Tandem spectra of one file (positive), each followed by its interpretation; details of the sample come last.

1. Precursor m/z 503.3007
67.054[14] [C5H7+]
85.065[47] [C5H9O+]
95.049[18] [C6H7O+]
113.060[40] [C6H9O2+]
173.096[9] [C12H13O+]
191.107[13] [C12H15O2+]
223.148[25] [C17H19+]
253.158[12] [C18H21O+]
265.159[37] [C19H21O+]
283.169[100] [C19H23O2+]
284.173[13]
295.205[14] [C21H27O+]
301.180[10] [C19H25O3+]
407.257[14] [C27H35O3+ loss of C2H8O4]
425.269[33] [C27H37O4+ loss of C2H6O3]
443.279[9] [C27H39O5+ loss of C2H4O2]
485.290[21] [C29H41O6+ loss of H2O]
503.302[18] [C29H43O7+ (precursor)]
-> Composition C29H43O7+; not identified further. Likely class: Steroids and steroid derivatives. Observed at 5.4 min.

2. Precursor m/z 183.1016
55.055[4] [C4H7+]
67.054[2] [C5H7+]
73.065[1] [C4H9O+]
83.049[3] [C5H7O+]
93.033[2] [C6H5O+ loss of C4H10O2]
93.070[2] [C7H9+ loss of C3H6O3]
95.049[2] [C6H7O+ loss of C4H8O2]
95.085[2] [C7H11+ loss of C3H4O3]
109.101[1] [C8H13+ loss of C2H2O3]
111.044[14] [C6H7O2+ loss of C4H8O]
119.086[3] [C9H11+ loss of CH2O2 + H2O]
123.044[11] [C7H7O2+ loss of C3H8O]
123.080[3] [C8H11O+ loss of C2H4O2]
125.060[1] [C7H9O2+ loss of C3H6O]
137.096[2] [C9H13O+ loss of CH2O2]
147.080[2] [C10H11O+ loss of 2 H2O]
165.091[13] [C10H13O2+ loss of H2O]
183.102[100] [C10H15O3+ (precursor)]
-> Composition C10H15O3+; not identified further. Observed at 5.4 min.

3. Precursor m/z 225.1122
55.055[2]
67.054[2]
93.070[2]
95.049[4]
109.101[3]
111.044[7] [C6H7O2+]
119.086[3]
123.044[66] [C7H7O2+]
123.080[2]
124.047[3]
137.096[4] [C9H13O+ loss of C3H4O3]
147.080[4]
165.091[23] [C10H13O2+ loss of C2H4O2]
166.095[2]
183.102[100] [C10H15O3+ loss of C2H2O]
184.105[17]
225.112[4] [C12H17O4+ (precursor)]
-> Likely formula C12H16O4 ([M+H]+, ion C12H17O4+). Observed at 5.4 min.

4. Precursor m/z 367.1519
81.070[2] [C6H9+]
95.085[3] [C7H11+]
105.070[2] [C8H9+]
109.101[2] [C8H13+]
123.044[4] [C7H7O2+]
133.101[5] [C10H13+]
137.060[2] [C8H9O2+]
149.133[3] [C11H17+]
165.091[3] [C10H13O2+]
188.056[4]
195.102[2] [C11H15O3+]
223.149[2] [C17H19+]
263.164[2] [C16H23O3+]
283.169[3] [C19H23O2+ loss of CHNaO3]
308.026[3]
349.200[4]
351.953[4]
367.151[100] [C20H24NaO5+ (precursor)]
-> Composition C20H24NaO5+; not identified further. Another ion of the same compound would help confirm this. Observed at 5.5 min.

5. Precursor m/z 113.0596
53.003[2]
67.054[4] [C5H7+ loss of CH2O2]
68.050[4]
69.034[62] [C4H5O+ loss of C2H4O]
69.070[4] [C5H9+ loss of CO2]
70.029[6]
70.037[2]
70.065[3]
71.049[3] [C4H7O+ loss of C2H2O]
79.054[5]
86.060[2]
95.049[3] [C6H7O+ loss of H2O]
96.008[3]
96.081[7]
97.065[2]
113.060[100] [C6H9O2+ (precursor)]
-> Composition C6H9O2+; not identified further. Observed at 5.5 min.
Possible structures for C6H10O3 [M+H-H2O]+ (probability): (Hydroxyethyl)methacrylate, C=C(C)C(=O)OCCO 39%; something else 61%

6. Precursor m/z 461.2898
67.054[19] [C5H7+]
85.065[71] [C5H9O+]
95.049[17] [C6H7O+]
113.060[58] [C6H9O2+]
191.107[12] [C12H15O2+]
223.148[17] [C17H19+]
237.164[12] [C18H21+]
265.159[25]
283.169[100] [C19H23O2+]
284.173[13]
295.205[9] [C21H27O+]
301.180[27] [C19H25O3+]
313.216[11] [C21H29O2+]
385.237[22] [C24H33O4+ loss of C3H8O2]
425.268[20] [C27H37O4+ loss of 2 H2O]
443.279[82] [C27H39O5+ loss of H2O]
444.282[16]
461.290[36] [C27H41O6+ (precursor)]
-> Composition C27H41O6+; not identified further. Observed at 5.5 min.

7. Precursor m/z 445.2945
69.070[5] [C5H9+]
85.065[13] [C5H9O+]
113.060[11] [C6H9O2+]
133.101[18] [C10H13+]
143.086[7] [C11H11+]
191.107[6] [C12H15O2+]
249.164[6]
267.174[19] [C19H23O+]
283.169[10] [C19H23O2+]
284.172[5]
285.185[100] [C19H25O2+]
286.188[14]
369.242[7] [C24H33O3+ loss of C3H8O2]
391.263[5] [C27H35O2+ loss of 3 H2O]
409.273[11] [C27H37O3+ loss of 2 H2O]
427.283[29] [C27H39O4+ loss of H2O]
428.287[6]
445.294[28] [C27H41O5+ (precursor)]
-> Composition C27H41O5+; not identified further. Likely class: Steroids and steroid derivatives. Observed at 5.5 min.

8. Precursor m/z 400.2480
81.070[13] [C6H9+]
84.044[15] [C4H6NO+]
93.070[10] [C7H9+]
95.086[9] [C7H11+]
105.070[24] [C8H9+]
107.086[19] [C8H11+]
119.086[10] [C9H11+]
139.042[12]
145.101[31] [C11H13+]
152.034[9] [C7H6NO3+]
159.117[15] [C12H15+]
178.086[16] [C10H12NO2+]
188.055[13]
196.097[40] [C10H14NO3+]
201.164[100] [C15H21+]
341.987[11]
382.237[18] [C24H32NO3+ loss of H2O]
400.248[34] [C24H34NO4+ (precursor)]
-> Level 3: C24H33NO4 | [M+H]+ | Altersetin or isomer | C12CCC(C)CC1C=CC(C=CC=CC)C2(C)C(O)=C1C(=O)C(C(C)O)N=C1O The spectrum does not separate it from CC=CC=CC1C=CC2CC(C)CCC2C1(C)C(=O)c1c(O)[nH]c(C(C)O)c1O. Compound class: Organoheterocyclic compounds / Pyrrolines. Observed at 5.5 min.

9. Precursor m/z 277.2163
67.054[15] [C5H7+]
81.070[19] [C6H9+]
93.070[23] [C7H9+]
95.085[14] [C7H11+]
107.086[16] [C8H11+]
119.086[13] [C9H11+]
121.101[18] [C9H13+]
133.101[15] [C10H13+]
135.117[12] [C10H15+]
145.101[19] [C11H13+]
147.117[16] [C11H15+]
149.132[12] [C11H17+]
159.117[15] [C12H15+]
207.138[13] [C13H19O2+ loss of C5H10]
217.195[19] [C16H25+ loss of C2H4O2]
231.174[18] [C16H23O+ loss of C2H6O]
259.205[14] [C18H27O+ loss of H2O]
277.216[100] [C18H29O2+ (precursor)]
-> Composition C18H29O2+; not identified further. Likely class: Fatty Acyls. Observed at 5.6 min.

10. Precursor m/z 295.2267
67.054[60] [C5H7+]
69.070[28] [C5H9+]
79.054[24] [C6H7+]
81.070[59] [C6H9+]
93.070[54] [C7H9+]
95.086[51] [C7H11+]
105.070[25] [C8H9+]
107.086[39] [C8H11+]
109.101[33] [C8H13+]
119.086[22] [C9H11+]
121.101[34] [C9H13+]
123.117[21] [C9H15+]
133.101[30] [C10H13+]
135.117[24] [C10H15+]
147.117[28] [C11H15+]
161.132[22] [C12H17+]
259.206[23] [C18H27O+ loss of 2 H2O]
277.216[100] [C18H29O2+ loss of H2O]
-> Composition C18H31O3+; not identified further. Observed at 5.6 min.

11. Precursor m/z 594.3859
58.065[13] [C3H8N+]
100.112[53] [C6H14N+]
114.055[42] [C5H8NO2+]
143.081[11] [C6H11N2O2+]
157.097[23] [C7H13N2O2+]
194.118[100] [C11H16NO2+]
211.144[14] [C11H19N2O2+]
212.128[29] [C11H18NO3+]
255.170[12] [C13H23N2O3+]
283.165[14] [C14H23N2O4+]
368.254[30] [C19H34N3O4+]
396.249[14] [C20H34N3O5+]
439.291[47] [C22H39N4O5+]
453.307[41] [C23H41N4O5+]
467.286[22] [C23H39N4O6+]
481.301[40] [C24H41N4O6+]
566.391[31] [C29H52N5O6+ loss of CO]
594.386[71] [C30H52N5O7+ (precursor)]
-> Likely formula C30H51N5O7 ([M+H]+, ion C30H52N5O7+). Likely class: Peptidomimetics. Observed at 5.6 min.
Possible structures for C30H51N5O7 [M+H]+ (probability): Destruxin B, CCC(C)C1N=C(O)C2CCCN2C(=O)C(CC(C)C)OC(=O)CCN=C(O)C(C)N(C)C(=O)C(C(C)C)N(C)C1=O 10%; Bursaphelocide-B, CCC(C)C1N=C(O)C2CCCN2C(=O)C(C(C)CC)OC(=O)CCN=C(O)C(C)N(C)C(=O)C(C(C)C)N(C)C1=O 5%; something else 85%

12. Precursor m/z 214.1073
57.070[10] [C4H9+]
81.070[2]
85.065[7] [C5H9O+]
86.096[6] [C5H12N+]
88.076[2]
95.086[2]
102.019[2]
129.091[2]
140.034[3]
154.086[2]
172.097[100] [C8H14NO3+ loss of C2H2O]
173.101[4]
196.097[3]
214.108[22] [C10H16NO4+ (precursor)]
-> Composition C10H16NO4+; not identified further. May be an in-source fragment. Observed at 5.6 min.

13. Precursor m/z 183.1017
55.055[4] [C4H7+]
67.054[2] [C5H7+]
73.065[1] [C4H9O+]
83.049[3] [C5H7O+]
93.033[2] [C6H5O+ loss of C4H10O2]
93.070[2] [C7H9+ loss of C3H6O3]
95.049[2] [C6H7O+ loss of C4H8O2]
95.086[2] [C7H11+ loss of C3H4O3]
109.101[1] [C8H13+ loss of C2H2O3]
111.044[14] [C6H7O2+ loss of C4H8O]
119.086[3] [C9H11+ loss of CH2O2 + H2O]
123.044[11] [C7H7O2+ loss of C3H8O]
123.080[3] [C8H11O+ loss of C2H4O2]
125.060[1] [C7H9O2+ loss of C3H6O]
137.096[2] [C9H13O+ loss of CH2O2]
147.080[2] [C10H11O+ loss of 2 H2O]
165.091[14] [C10H13O2+ loss of H2O]
183.102[100] [C10H15O3+ (precursor)]
-> Composition C10H15O3+; not identified further. Observed at 5.6 min.

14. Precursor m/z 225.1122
55.054[2]
95.049[4]
109.101[2]
111.044[8] [C6H7O2+]
119.086[3]
123.044[57] [C7H7O2+]
123.080[2]
124.047[3]
137.096[4]
147.080[3]
165.091[20] [C10H13O2+ loss of C2H4O2]
183.102[100] [C10H15O3+ loss of C2H2O]
184.104[17]
225.112[4] [C12H17O4+ (precursor)]
-> Likely formula C12H16O4 ([M+H]+, ion C12H17O4+). Observed at 5.6 min.

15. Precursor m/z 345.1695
81.070[6] [C6H9+]
93.070[10] [C7H9+]
95.049[12] [C6H7O+]
107.086[33] [C8H11+]
109.101[10] [C8H13+]
117.070[7] [C9H9+]
121.065[12] [C8H9O+]
123.044[77] [C7H7O2+]
135.080[70] [C9H11O+]
145.101[8] [C11H13+]
147.117[9] [C11H15+]
163.075[100] [C10H11O2+]
164.079[8]
165.091[19] [C10H13O2+]
167.107[11] [C10H15O2+]
207.101[10] [C12H15O3+]
327.195[7]
345.168[9] [C20H25O5+ (precursor)]
-> Composition C20H25O5+; not identified further. Observed at 5.7 min.

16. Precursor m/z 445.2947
67.054[4]
85.065[12] [C5H9O+]
95.049[4]
107.085[2]
113.060[11] [C6H9O2+]
173.096[5] [C12H13O+]
249.164[2]
267.174[100] [C19H23O+]
268.178[13]
285.185[33] [C19H25O2+]
286.188[4]
297.221[6] [C21H29O+]
369.242[12] [C24H33O3+ loss of C3H8O2]
391.263[4]
409.273[9] [C27H37O3+ loss of 2 H2O]
427.284[39] [C27H39O4+ loss of H2O]
428.287[8]
445.294[21] [C27H41O5+ (precursor)]
-> Composition C27H41O5+; not identified further. Observed at 5.7 min.

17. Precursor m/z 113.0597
53.003[1]
67.054[4] [C5H7+ loss of CH2O2]
68.050[5]
69.034[60] [C4H5O+ loss of C2H4O]
69.070[3] [C5H9+ loss of CO2]
70.029[6]
70.037[2]
70.065[3]
71.049[3] [C4H7O+ loss of C2H2O]
79.054[4]
86.060[1]
95.049[4] [C6H7O+ loss of H2O]
96.008[4]
96.081[8]
97.065[2]
113.060[100] [C6H9O2+ (precursor)]
-> Composition C6H9O2+; not identified further. May be an in-source fragment. Observed at 5.7 min.

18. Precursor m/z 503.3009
95.049[14] [C6H7O+]
109.065[22] [C7H9O+]
121.065[36] [C8H9O+]
123.080[16] [C8H11O+]
137.096[20] [C9H13O+]
165.091[32] [C10H13O2+]
179.107[31] [C11H15O2+]
183.117[19] [C14H15+]
185.132[63] [C14H17+]
209.132[22] [C16H17+]
227.143[49] [C16H19O+]
245.154[92] [C16H21O2+]
347.221[16] [C21H31O4+]
389.233[20] [C23H33O5+]
425.268[45] [C27H37O4+ loss of C2H6O3]
485.289[100] [C29H41O6+ loss of H2O]
486.293[17]
503.300[33] [C29H43O7+ (precursor)]
-> Composition C29H43O7+; not identified further. Observed at 5.7 min.

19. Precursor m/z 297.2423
67.054[75] [C5H7+]
69.070[39] [C5H9+]
71.086[33] [C5H11+]
81.070[100] [C6H9+]
93.070[74] [C7H9+]
95.085[94] [C7H11+]
99.080[36] [C6H11O+]
107.085[87] [C8H11+]
109.101[47] [C8H13+]
121.101[83] [C9H13+]
131.085[32] [C10H11+]
133.065[56] [C9H9O+]
135.080[34] [C9H11O+]
135.117[43] [C10H15+]
149.096[63] [C10H13O+]
243.211[34] [C18H27+ loss of 3 H2O]
261.221[31] [C18H29O+ loss of 2 H2O]
279.232[89] [C18H31O2+ loss of H2O]
-> Composition C18H33O3+; not identified further. Observed at 5.7 min.

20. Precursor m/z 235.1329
105.070[5] [C8H9+]
119.085[6] [C9H11+]
131.085[5] [C10H11+]
139.039[6] [C7H7O3+ loss of C7H12]
142.078[6] [C11H10+•]
144.093[5] [C11H12+•]
147.117[9] [C11H15+ loss of C3H4O3]
157.101[13] [C12H13+ loss of C2H6O3]
159.117[15] [C12H15+ loss of C2H4O3]
161.096[5] [C11H13O+ loss of C3H6O2]
175.112[17] [C12H15O+ loss of C2H4O2]
176.119[6] [C12H16O+•]
185.096[11] [C13H13O+ loss of CH6O2]
189.127[12] [C13H17O+ loss of CH2O2]
191.143[6] [C13H19O+ loss of CO2]
193.122[7] [C12H17O2+ loss of C2H2O]
203.106[10] [C13H15O2+ loss of CH4O]
235.133[100] [C14H19O3+ (precursor)]
-> Composition C14H19O3+; not identified further. Likely class: Pyrans. Observed at 5.7 min.

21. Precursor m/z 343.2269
67.054[14] [C5H7+]
95.049[69] [C6H7O+]
105.070[14] [C8H9+]
109.101[50] [C8H13+]
119.086[25] [C9H11+]
123.044[64] [C7H7O2+]
125.060[16] [C7H9O2+]
133.101[18] [C10H13+]
145.101[32] [C11H13+]
147.117[27] [C11H15+]
155.070[40] [C8H11O3+]
187.148[35] [C14H19+]
189.164[82] [C14H21+]
293.190[18] [C21H25O+ loss of CH6O2]
311.201[17] [C21H27O2+ loss of CH4O]
323.678[61]
325.216[13] [C22H29O2+ loss of H2O]
343.227[100] [C22H31O3+ (precursor)]
-> Composition C22H31O3+; not identified further. Observed at 5.8 min.

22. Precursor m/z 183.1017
55.055[5] [C4H7+]
67.054[2] [C5H7+]
73.065[1] [C4H9O+]
83.049[3] [C5H7O+]
93.034[2] [C6H5O+ loss of C4H10O2]
93.070[2] [C7H9+ loss of C3H6O3]
95.049[2] [C6H7O+ loss of C4H8O2]
95.086[2] [C7H11+ loss of C3H4O3]
109.101[1] [C8H13+ loss of C2H2O3]
111.044[14] [C6H7O2+ loss of C4H8O]
119.086[3] [C9H11+ loss of CH2O2 + H2O]
123.044[11] [C7H7O2+ loss of C3H8O]
123.080[2] [C8H11O+ loss of C2H4O2]
125.060[1] [C7H9O2+ loss of C3H6O]
137.096[2] [C9H13O+ loss of CH2O2]
147.081[2] [C10H11O+ loss of 2 H2O]
165.091[13] [C10H13O2+ loss of H2O]
183.102[100] [C10H15O3+ (precursor)]
-> Composition C10H15O3+; not identified further. Observed at 5.8 min.

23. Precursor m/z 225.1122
55.055[2]
67.054[2]
95.049[3]
95.086[2]
109.101[2]
111.044[7] [C6H7O2+]
119.086[3]
123.044[54] [C7H7O2+]
123.080[3]
124.047[3]
137.096[4]
147.080[3]
165.091[21] [C10H13O2+ loss of C2H4O2]
183.102[100] [C10H15O3+ loss of C2H2O]
184.105[16]
225.111[4] [C12H17O4+ (precursor)]
-> Likely formula C12H16O4 ([M+H]+, ion C12H17O4+). Observed at 5.8 min.

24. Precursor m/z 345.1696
93.070[5] [C7H9+]
95.049[8] [C6H7O+]
107.085[5] [C8H11+]
109.101[4]
121.065[15] [C8H9O+]
123.044[100] [C7H7O2+]
124.047[5]
135.080[11] [C9H11O+]
151.075[3]
161.060[6] [C10H9O2+]
163.075[42] [C10H11O2+]
164.079[3]
165.091[10] [C10H13O2+]
181.086[4]
257.154[4] [C17H21O2+ loss of C3H4O3]
285.148[4] [C18H21O3+ loss of C2H4O2]
323.678[6]
324.180[3]
-> Composition C20H25O5+; not identified further. Observed at 5.9 min.

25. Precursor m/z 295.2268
67.054[50] [C5H7+]
69.070[29] [C5H9+]
71.086[26] [C5H11+]
81.070[70] [C6H9+]
83.086[65] [C6H11+]
93.070[39] [C7H9+]
95.086[41] [C7H11+]
99.080[27] [C6H11O+]
107.086[30] [C8H11+]
109.101[25] [C8H13+]
111.080[34] [C7H11O+]
121.101[25] [C9H13+]
123.117[23] [C9H15+]
133.065[27] [C9H9O+]
135.117[25] [C10H15+]
175.096[29]
277.216[100] [C18H29O2+ loss of H2O]
295.229[44] [C18H31O3+ (precursor)]
-> Composition C18H31O3+; not identified further. Likely class: Fatty Acyls. Observed at 5.9 min.

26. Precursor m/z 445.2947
69.070[9] [C5H9+]
85.065[15] [C5H9O+]
95.049[6] [C6H7O+]
113.060[14] [C6H9O2+]
143.086[5] [C11H11+]
147.117[5] [C11H15+]
161.096[5] [C11H13O+]
267.174[21] [C19H23O+]
283.169[7] [C19H23O2+]
285.185[100] [C19H25O2+]
286.188[13]
313.216[6] [C21H29O2+]
369.242[17] [C24H33O3+ loss of C3H8O2]
391.263[6] [C27H35O2+ loss of 3 H2O]
409.273[25] [C27H37O3+ loss of 2 H2O]
427.284[46] [C27H39O4+ loss of H2O]
428.286[8]
445.294[24] [C27H41O5+ (precursor)]
-> Composition C27H41O5+; not identified further. Likely class: Steroids and steroid derivatives. Observed at 5.9 min.

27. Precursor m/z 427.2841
69.070[82] [C5H9+]
85.065[26] [C5H9O+]
97.065[26] [C6H9O+]
113.060[14] [C6H9O2+]
115.075[36] [C6H11O2+]
143.086[24] [C11H11+]
171.117[13] [C13H15+]
191.107[17] [C12H15O2+]
223.148[20] [C17H19+]
265.159[13] [C19H21O+]
267.174[30] [C19H23O+]
283.169[72] [C19H23O2+]
285.185[100] [C19H25O2+]
286.188[13]
313.216[33] [C21H29O2+]
391.263[17] [C27H35O2+ loss of 2 H2O]
409.273[59] [C27H37O3+ loss of H2O]
427.284[81] [C27H39O4+ (precursor)]
-> Composition C27H39O4+; not identified further. Observed at 5.9 min.

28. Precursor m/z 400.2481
79.054[9] [C6H7+]
81.070[11] [C6H9+]
84.044[14] [C4H6NO+]
93.070[8] [C7H9+]
95.086[8] [C7H11+]
105.070[23] [C8H9+]
107.086[18] [C8H11+]
145.101[28] [C11H13+]
152.034[9] [C7H6NO3+]
159.117[14] [C12H15+]
178.086[15] [C10H12NO2+]
182.081[8] [C9H12NO3+]
188.055[13]
196.097[38] [C10H14NO3+]
201.164[100] [C15H21+]
202.167[10]
382.237[21] [C24H32NO3+ loss of H2O]
400.248[38] [C24H34NO4+ (precursor)]
-> [M+H]+, C24H33NO4, C1(O)=NC(C(C)O)C(=O)C1=C(O)C1(C)C(C=CC=CC)C=CC2CC(C)CCC21, Altersetin [level 2] The isomer CC=CC=CC1C=CC2CC(C)CCC2C1(C)C(=O)c1c(O)[nH]c(C(C)O)c1O fits about as well. Observed at 5.9 min.

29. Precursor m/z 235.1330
105.070[5] [C8H9+]
119.086[7] [C9H11+]
139.039[8] [C7H7O3+ loss of C7H12]
142.078[6] [C11H10+•]
147.117[9] [C11H15+ loss of C3H4O3]
157.101[13] [C12H13+ loss of C2H6O3]
159.117[14] [C12H15+ loss of C2H4O3]
161.096[6] [C11H13O+ loss of C3H6O2]
175.112[16] [C12H15O+ loss of C2H4O2]
176.119[6] [C12H16O+•]
185.096[11] [C13H13O+ loss of CH6O2]
189.127[12] [C13H17O+ loss of CH2O2]
191.143[6] [C13H19O+ loss of CO2]
193.122[7] [C12H17O2+ loss of C2H2O]
195.138[8]
203.107[10] [C13H15O2+ loss of CH4O]
207.138[5] [C13H19O2+ loss of CO]
235.133[100] [C14H19O3+ (precursor)]
-> Composition C14H19O3+; not identified further. Likely class: Pyrans. Observed at 5.9 min.

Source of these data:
Source: Alternaria
Mass spectrometer: Q Exactive
Sample metadata: method: C18 reverse phase, positive ESI, Q Exactive; material: fungal culture extract; time: 3 weeks; extract: ethyl acetate
Dataset: Chemical and Genetic Fungal Diversity
